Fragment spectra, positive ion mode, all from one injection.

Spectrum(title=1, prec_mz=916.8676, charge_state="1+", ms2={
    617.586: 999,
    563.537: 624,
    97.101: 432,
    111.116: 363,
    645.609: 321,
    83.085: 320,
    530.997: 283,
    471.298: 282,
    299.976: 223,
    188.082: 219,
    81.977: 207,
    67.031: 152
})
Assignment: Ion formula probably C59H114NO5+.
Peak assignments: 83.085 C6H11+; 97.101 C7H13+; 111.116 C8H15+; 188.082 C12H12O2+•; 563.537 C37H71O3+; 617.586 C41H77O3+

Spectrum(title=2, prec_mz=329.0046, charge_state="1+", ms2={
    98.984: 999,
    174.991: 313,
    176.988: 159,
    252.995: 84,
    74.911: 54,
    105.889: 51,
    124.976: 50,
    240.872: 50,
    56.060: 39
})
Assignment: Likely formula C10H14N2O4S2 ([M+K]+, ion C10H14KN2O4S2+). Class: Benzene and substituted derivatives. Confidence 0.99.
Peak assignments: 98.984 C2H4KO2+; 176.988 C6H6KN2S+ (C4H8O4S lost)

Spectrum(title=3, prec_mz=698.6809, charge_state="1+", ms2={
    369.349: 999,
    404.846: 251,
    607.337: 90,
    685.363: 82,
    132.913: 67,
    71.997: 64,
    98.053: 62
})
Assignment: [M+NH4]+ of CE 20:0, C47H84O2 (rule-based lipid annotation). The spectrum gives chain length, not branching or attachment site.
Peak assignments: 369.349 C27H45+

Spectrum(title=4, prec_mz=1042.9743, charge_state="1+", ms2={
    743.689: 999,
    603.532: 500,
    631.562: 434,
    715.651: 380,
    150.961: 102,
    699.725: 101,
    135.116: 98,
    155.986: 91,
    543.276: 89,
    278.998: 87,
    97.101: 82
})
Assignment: Likely formula C67H124O6 ([M+NH4]+, ion C67H128NO6+). Confidence 0.98.
Peak assignments: 97.101 C7H13+; 135.116 C10H15+; 603.532 C39H71O4+; 631.562 C41H75O4+; 743.689 C49H91O4+

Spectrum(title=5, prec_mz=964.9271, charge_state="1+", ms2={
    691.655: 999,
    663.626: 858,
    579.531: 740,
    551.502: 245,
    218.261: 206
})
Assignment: Lipid: TG 58:0 (C61H118O6, [M+NH4]+).
Peak assignments: 551.502 C35H67O4+; 579.531 C37H71O4+; 663.626 C43H83O4+; 691.655 C45H87O4+

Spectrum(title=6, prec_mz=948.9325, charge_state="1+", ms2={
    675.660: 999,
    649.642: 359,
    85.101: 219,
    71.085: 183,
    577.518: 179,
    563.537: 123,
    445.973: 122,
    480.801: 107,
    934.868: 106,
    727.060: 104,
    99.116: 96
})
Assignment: Likely formula C61H118O5 ([M+NH4]+, ion C61H122NO5+). Confidence 0.96.
Peak assignments: 71.085 C5H11+; 85.101 C6H13+; 99.116 C7H15+; 563.537 C37H71O3+; 675.660 C45H87O3+

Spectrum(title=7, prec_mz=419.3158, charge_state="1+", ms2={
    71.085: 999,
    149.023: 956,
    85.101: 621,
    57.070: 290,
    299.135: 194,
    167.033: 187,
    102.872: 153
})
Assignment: Best formula C26H42O4 as [M+H]+; not identified further.
Peak assignments: 57.070 C4H9+; 71.085 C5H11+; 85.101 C6H13+; 149.023 C8H5O3+; 167.033 C8H7O4+

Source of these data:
Organism: Homo sapiens
Instrument: Thermo Q Exactive Orbitrap
Preparation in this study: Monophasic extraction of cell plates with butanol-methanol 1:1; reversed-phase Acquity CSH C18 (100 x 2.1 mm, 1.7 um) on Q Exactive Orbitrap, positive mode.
Strain: CWR22res
Extract: butanol-methanol 1:1
Genotype: empty vector control
Material: prostate cancer cells
Sample metadata: condition: CWR22res_EV
Study: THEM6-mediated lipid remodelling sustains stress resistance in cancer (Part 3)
